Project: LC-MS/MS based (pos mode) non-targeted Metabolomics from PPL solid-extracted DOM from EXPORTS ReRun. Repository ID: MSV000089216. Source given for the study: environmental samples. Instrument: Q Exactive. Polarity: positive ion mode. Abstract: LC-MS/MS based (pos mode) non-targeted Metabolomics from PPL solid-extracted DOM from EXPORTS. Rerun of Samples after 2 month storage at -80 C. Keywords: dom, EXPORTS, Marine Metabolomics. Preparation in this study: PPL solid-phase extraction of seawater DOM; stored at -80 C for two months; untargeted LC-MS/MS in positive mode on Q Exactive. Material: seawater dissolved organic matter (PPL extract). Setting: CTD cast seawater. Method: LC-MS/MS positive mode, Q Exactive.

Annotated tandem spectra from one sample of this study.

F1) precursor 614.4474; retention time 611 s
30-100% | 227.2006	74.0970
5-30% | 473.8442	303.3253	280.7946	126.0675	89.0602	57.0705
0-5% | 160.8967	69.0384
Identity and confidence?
Ion formula C30H64NO11+; adduct and structure open. Class: Fatty Acyls.
Assigned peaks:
  57.0705: C4H9+
  89.0602: C4H9O2+
  227.2006: C14H27O2+

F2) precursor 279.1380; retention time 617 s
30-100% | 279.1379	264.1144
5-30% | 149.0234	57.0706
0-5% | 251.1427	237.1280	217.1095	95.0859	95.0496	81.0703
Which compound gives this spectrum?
Ion formula C19H19O2+; adduct and structure open.
Assigned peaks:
  57.0706: C4H9+
  237.1280: C17H17O+ (C2H2O lost)
  264.1144: C18H16O2+•
  279.1379: C19H19O2+ (precursor)

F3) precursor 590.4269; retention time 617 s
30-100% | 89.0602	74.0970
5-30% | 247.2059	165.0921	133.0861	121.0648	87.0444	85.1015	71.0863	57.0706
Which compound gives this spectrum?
Ion formula C31H60NO9+; adduct and structure open. Class: Phenol ethers.
Assigned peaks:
  57.0706: C4H9+
  71.0863: C5H11+
  85.1015: C6H13+
  87.0444: C4H7O2+
  121.0648: C8H9O+
  165.0921: C10H13O2+
  247.2059: C17H27O+
